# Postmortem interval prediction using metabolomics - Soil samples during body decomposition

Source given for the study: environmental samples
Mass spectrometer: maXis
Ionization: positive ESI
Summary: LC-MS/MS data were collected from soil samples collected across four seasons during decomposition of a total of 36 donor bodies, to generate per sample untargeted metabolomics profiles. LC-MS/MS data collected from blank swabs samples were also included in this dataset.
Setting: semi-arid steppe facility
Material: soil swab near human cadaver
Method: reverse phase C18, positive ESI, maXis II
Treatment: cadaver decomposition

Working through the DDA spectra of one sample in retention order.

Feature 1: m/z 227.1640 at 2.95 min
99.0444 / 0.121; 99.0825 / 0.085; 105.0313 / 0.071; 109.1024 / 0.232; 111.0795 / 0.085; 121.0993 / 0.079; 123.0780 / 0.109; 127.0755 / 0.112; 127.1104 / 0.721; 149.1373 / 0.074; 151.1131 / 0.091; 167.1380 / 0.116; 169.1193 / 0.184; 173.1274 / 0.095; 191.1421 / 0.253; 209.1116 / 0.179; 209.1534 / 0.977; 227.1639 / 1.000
Likely formula C13H22O3 ([M+H]+, ion C13H23O3+). (p = 0.91).
Fragment ions: 227.1639 precursor | 209.1534 C13H21O2+ (loss of H2O) | 191.1421 C13H19O+ (loss of 2 H2O) | 151.1131 C10H15O+ (loss of C3H8O2) | 127.1104 C8H15O+ | 127.0755 C7H11O2+ | 121.0993 C9H13+ | 111.0795 C7H11O+ | 109.1024 C8H13+ | 99.0444 C5H7O2+

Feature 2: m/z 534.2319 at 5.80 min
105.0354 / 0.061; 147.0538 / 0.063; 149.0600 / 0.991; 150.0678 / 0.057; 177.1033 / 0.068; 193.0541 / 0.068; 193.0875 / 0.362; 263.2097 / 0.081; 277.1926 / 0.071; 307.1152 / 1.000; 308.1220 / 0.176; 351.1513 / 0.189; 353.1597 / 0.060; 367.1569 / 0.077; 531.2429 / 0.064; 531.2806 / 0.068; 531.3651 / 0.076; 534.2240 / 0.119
Likely formula C27H32O10 ([M+NH4]+, ion C27H36NO10+). Likely class: Benzene and substituted derivatives. (p = 0.91).
Fragment ions: 353.1597 C18H25O7+ | 307.1152 C16H19O6+ | 277.1926 C21H25+ | 193.0875 C11H13O3+ | 149.0600 C9H9O2+
Candidates for C27H32O10 [M+NH4]+, with the chance of each: 0.20 O=C(CCCC(=O)OCCOCCOC(=O)c1ccccc1)OCCOCCOC(=O)c1ccccc1 (in silico) | 0.80 none of these

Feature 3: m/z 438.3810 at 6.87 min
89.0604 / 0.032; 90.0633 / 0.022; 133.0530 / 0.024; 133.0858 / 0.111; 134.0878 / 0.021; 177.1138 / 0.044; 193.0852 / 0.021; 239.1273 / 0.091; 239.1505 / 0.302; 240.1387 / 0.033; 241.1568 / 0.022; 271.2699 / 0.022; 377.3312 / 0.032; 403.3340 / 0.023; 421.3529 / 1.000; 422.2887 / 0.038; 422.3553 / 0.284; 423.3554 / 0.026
Likely formula C23H48O6 ([M+NH4]+, ion C23H52NO6+). Likely class: Organooxygen compounds. (p = 0.93).
Fragment ions: 421.3529 C23H49O6+ (loss of NH3) | 239.1505 C10H23O6+
Candidates for C23H48O6 [M+NH4]+, with the chance of each: 0.37 2-[2-[2-[2-(2-tridecoxyethoxy)ethoxy]ethoxy]ethoxy]ethanol, CCCCCCCCCCCCCOCCOCCOCCOCCOCCO | 0.03 CCCCCCCCCCC(C)COCCOCCOCCOCCOCCO (in silico) | 0.60 none of these

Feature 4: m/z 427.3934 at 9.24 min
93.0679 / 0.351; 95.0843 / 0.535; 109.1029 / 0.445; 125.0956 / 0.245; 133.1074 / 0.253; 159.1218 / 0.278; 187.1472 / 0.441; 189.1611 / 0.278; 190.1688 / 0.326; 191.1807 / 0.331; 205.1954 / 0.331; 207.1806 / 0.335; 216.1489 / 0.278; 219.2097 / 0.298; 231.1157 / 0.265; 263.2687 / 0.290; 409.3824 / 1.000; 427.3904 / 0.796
Ion formula C30H51O+; adduct and structure open. (p = 0.92).
Fragment ions: 427.3904 precursor | 409.3824 C30H49+ (loss of H2O) | 219.2097 C16H27+ | 205.1954 C15H25+ | 191.1807 C14H23+ | 187.1472 C14H19+ | 125.0956 C8H13O+ | 109.1029 C8H13+ | 95.0843 C7H11+ | 93.0679 C7H9+
